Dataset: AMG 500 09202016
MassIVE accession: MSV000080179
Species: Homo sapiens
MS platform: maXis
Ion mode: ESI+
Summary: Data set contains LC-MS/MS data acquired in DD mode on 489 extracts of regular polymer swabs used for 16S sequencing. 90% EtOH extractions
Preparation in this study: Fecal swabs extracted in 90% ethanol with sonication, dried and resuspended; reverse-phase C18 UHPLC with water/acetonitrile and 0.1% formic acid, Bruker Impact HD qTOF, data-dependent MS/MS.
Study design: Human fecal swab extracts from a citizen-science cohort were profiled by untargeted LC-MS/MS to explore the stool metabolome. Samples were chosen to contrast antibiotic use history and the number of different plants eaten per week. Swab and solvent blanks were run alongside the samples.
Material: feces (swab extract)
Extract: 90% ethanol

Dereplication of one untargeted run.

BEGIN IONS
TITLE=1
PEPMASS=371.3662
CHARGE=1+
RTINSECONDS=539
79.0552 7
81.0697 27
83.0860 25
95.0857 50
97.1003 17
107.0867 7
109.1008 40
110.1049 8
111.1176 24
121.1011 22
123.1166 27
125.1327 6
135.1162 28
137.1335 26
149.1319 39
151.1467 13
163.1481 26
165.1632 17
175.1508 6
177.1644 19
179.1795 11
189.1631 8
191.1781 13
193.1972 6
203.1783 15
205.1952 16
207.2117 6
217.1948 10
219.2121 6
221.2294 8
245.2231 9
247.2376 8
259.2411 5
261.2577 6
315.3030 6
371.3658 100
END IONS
Composition C27H47+; not identified further. Class: Steroids and steroid derivatives. Confidence 1.00.
Peaks:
81.0697: C6H9+
83.0860: C6H11+
95.0857: C7H11+
97.1003: C7H13+
109.1008: C8H13+
111.1176: C8H15+
121.1011: C9H13+
123.1166: C9H15+
125.1327: C9H17+
135.1162: C10H15+
149.1319: C11H17+
163.1481: C12H19+
165.1632: C12H21+
177.1644: C13H21+ (C14H26 lost)
179.1795: C13H23+ (C14H24 lost)
189.1631: C14H21+ (C13H26 lost)
203.1783: C15H23+ (C12H24 lost)
205.1952: C15H25+ (C12H22 lost)
217.1948: C16H25+ (C11H22 lost)
259.2411: C19H31+ (C8H16 lost)
261.2577: C19H33+ (C8H14 lost)
315.3030: C23H39+ (C4H8 lost)
371.3658: C27H47+ (precursor)

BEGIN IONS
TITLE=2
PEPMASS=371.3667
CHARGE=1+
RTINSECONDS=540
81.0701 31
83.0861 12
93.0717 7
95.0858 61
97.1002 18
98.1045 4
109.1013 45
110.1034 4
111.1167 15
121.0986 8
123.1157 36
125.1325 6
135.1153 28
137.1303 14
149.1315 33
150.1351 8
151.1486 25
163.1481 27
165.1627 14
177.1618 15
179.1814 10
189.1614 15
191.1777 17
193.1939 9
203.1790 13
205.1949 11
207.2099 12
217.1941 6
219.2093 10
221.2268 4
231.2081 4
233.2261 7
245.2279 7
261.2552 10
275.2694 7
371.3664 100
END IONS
Composition C27H47+; not identified further. Class: Steroids and steroid derivatives. Confidence 1.00.
Peaks:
81.0701: C6H9+
83.0861: C6H11+
95.0858: C7H11+
97.1002: C7H13+
109.1013: C8H13+
111.1167: C8H15+
123.1157: C9H15+
125.1325: C9H17+
149.1315: C11H17+
151.1486: C11H19+
163.1481: C12H19+
165.1627: C12H21+
193.1939: C14H25+ (C13H22 lost)
203.1790: C15H23+ (C12H24 lost)
205.1949: C15H25+ (C12H22 lost)
207.2099: C15H27+ (C12H20 lost)
217.1941: C16H25+ (C11H22 lost)
221.2268: C16H29+ (C11H18 lost)
233.2261: C17H29+ (C10H18 lost)
371.3664: C27H47+ (precursor)

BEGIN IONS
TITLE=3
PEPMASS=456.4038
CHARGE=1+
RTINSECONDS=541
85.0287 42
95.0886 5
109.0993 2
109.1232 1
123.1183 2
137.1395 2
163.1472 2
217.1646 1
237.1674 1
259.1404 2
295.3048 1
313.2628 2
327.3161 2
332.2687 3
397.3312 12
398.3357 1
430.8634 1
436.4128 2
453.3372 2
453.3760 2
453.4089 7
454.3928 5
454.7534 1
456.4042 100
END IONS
Composition C27H54NO4+; not identified further. Class: Fatty Acyls. Confidence 0.98.
Peaks:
85.0287: C4H5O2+
163.1472: C12H19+
397.3312: C24H45O4+ (C3H9N lost)
456.4042: C27H54NO4+ (precursor)

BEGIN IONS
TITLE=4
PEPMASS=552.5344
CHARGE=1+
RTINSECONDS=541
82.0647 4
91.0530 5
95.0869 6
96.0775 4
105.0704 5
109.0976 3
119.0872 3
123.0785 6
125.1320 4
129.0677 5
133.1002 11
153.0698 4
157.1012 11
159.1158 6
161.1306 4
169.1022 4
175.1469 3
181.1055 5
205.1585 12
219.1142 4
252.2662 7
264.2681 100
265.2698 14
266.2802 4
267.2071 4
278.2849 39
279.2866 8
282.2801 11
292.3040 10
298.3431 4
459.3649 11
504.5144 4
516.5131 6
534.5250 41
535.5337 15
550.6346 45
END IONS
Lipid: Cer 35:1;O2 (C35H69NO3, [M+H]+).
Peaks:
105.0704: C8H9+
133.1002: C10H13+
157.1012: C12H13+
159.1158: C12H15+
205.1585: C14H21O+
264.2681: C18H34N+
278.2849: C19H36N+
516.5131: C35H66NO+ (2 H2O lost)
534.5250: C35H68NO2+ (H2O lost)

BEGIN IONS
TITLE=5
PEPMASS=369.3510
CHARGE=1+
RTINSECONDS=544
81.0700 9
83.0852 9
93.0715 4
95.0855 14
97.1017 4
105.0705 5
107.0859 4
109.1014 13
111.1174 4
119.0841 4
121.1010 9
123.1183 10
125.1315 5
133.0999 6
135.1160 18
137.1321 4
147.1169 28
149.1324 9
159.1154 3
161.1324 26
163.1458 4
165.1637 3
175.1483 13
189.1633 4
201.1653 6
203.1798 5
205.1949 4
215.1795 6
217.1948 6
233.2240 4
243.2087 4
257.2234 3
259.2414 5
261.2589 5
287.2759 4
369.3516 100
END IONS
Composition C27H45+; not identified further. Class: Steroids and steroid derivatives. Confidence 1.00.
Peaks:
81.0700: C6H9+
83.0852: C6H11+
95.0855: C7H11+
97.1017: C7H13+
105.0705: C8H9+
107.0859: C8H11+
109.1014: C8H13+
111.1174: C8H15+
121.1010: C9H13+
125.1315: C9H17+
135.1160: C10H15+
137.1321: C10H17+
147.1169: C11H15+
149.1324: C11H17+
161.1324: C12H17+
165.1637: C12H21+
175.1483: C13H19+ (C14H26 lost)
189.1633: C14H21+ (C13H24 lost)
203.1798: C15H23+ (C12H22 lost)
205.1949: C15H25+ (C12H20 lost)
215.1795: C16H23+ (C11H22 lost)
217.1948: C16H25+ (C11H20 lost)
259.2414: C19H31+ (C8H14 lost)
369.3516: C27H45+ (precursor)

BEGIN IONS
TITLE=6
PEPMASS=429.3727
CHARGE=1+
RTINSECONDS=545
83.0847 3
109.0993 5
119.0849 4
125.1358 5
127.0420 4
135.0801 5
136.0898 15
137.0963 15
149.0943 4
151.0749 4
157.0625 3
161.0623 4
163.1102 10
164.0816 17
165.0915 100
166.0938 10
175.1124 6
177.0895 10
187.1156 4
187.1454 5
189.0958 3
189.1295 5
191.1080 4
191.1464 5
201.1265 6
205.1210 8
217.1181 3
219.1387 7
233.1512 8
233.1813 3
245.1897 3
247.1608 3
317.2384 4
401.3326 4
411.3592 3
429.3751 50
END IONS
Composition C29H49O2+; not identified further. Confidence 0.99.
Peaks:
119.0849: C9H11+
135.0801: C9H11O+
137.0963: C9H13O+
165.0915: C10H13O2+
175.1124: C12H15O+
201.1265: C14H17O+
429.3751: C29H49O2+ (precursor)

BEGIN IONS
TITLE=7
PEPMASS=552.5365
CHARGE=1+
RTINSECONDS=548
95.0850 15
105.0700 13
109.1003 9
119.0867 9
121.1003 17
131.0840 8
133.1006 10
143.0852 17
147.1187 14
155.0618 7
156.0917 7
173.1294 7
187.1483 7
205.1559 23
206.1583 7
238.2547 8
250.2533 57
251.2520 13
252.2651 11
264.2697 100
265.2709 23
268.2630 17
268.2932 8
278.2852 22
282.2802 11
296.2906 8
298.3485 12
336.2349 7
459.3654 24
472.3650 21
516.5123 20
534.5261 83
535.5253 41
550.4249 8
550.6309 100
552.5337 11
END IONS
Lipid: Cer 35:1;O2 (C35H69NO3, [M+H]+).
Peaks:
95.0850: C7H11+
105.0700: C8H9+
109.1003: C8H13+
121.1003: C9H13+
133.1006: C10H13+
143.0852: C11H11+
187.1483: C14H19+
250.2533: C17H32N+
268.2630: C17H34NO+
516.5123: C35H66NO+ (2 H2O lost)
552.5337: C35H70NO3+ (precursor)

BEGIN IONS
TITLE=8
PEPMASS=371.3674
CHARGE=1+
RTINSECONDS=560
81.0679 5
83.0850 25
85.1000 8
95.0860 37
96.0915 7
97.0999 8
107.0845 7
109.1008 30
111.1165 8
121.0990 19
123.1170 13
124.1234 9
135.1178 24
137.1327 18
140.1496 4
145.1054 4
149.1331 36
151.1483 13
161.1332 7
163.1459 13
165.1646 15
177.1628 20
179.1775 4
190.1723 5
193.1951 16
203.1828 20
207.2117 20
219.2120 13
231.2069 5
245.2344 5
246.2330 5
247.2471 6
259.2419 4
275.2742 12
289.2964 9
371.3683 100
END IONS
Composition C27H47+; not identified further. Class: Steroids and steroid derivatives. Confidence 1.00.
Peaks:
83.0850: C6H11+
95.0860: C7H11+
107.0845: C8H11+
109.1008: C8H13+
111.1165: C8H15+
123.1170: C9H15+
137.1327: C10H17+
149.1331: C11H17+
151.1483: C11H19+
161.1332: C12H17+
177.1628: C13H21+ (C14H26 lost)
190.1723: C14H22+•
193.1951: C14H25+ (C13H22 lost)
246.2330: C18H30+•
259.2419: C19H31+ (C8H16 lost)
371.3683: C27H47+ (precursor)

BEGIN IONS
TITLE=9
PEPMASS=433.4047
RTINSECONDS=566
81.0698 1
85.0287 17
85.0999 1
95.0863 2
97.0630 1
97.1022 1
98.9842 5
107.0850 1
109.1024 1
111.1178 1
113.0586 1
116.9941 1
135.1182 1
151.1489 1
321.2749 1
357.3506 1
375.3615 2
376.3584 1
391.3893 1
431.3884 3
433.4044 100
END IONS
No annotation.

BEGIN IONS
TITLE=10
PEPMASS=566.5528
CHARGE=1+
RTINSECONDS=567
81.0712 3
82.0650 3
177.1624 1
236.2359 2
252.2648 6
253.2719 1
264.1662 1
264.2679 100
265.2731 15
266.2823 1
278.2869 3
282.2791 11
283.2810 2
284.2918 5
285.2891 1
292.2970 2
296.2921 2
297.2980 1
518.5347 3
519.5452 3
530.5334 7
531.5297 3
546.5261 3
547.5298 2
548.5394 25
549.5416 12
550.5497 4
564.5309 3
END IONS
Cer 18:1;O2/18:0, C36H71NO3, [M+H]+; ceramide by its class-specific fragments.
Peaks:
264.2679: C18H34N+
282.2791: C18H36NO+
548.5394: C36H70NO2+ (H2O lost)

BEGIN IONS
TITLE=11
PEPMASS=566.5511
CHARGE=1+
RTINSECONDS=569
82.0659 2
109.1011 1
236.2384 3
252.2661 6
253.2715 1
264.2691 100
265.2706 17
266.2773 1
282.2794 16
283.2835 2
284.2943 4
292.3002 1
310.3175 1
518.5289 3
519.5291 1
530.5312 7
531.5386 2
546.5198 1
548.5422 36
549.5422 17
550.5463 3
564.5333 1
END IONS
Lipid: Cer 18:1;O2/18:0 (C36H71NO3, [M+H]+).
Peaks:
264.2691: C18H34N+
282.2794: C18H36NO+
284.2943: C18H38NO+

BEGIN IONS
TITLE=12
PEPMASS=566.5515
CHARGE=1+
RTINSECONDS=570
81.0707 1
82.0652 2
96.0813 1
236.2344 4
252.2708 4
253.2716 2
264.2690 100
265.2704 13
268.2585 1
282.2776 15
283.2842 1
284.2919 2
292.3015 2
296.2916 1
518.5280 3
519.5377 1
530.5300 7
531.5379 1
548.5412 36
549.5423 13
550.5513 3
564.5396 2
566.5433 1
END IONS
Level 3: Cer 18:1;O2/18:0 | C36H71NO3 | [M+H]+.
Peaks:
264.2690: C18H34N+
282.2776: C18H36NO+
530.5300: C36H68NO+ (2 H2O lost)
548.5412: C36H70NO2+ (H2O lost)
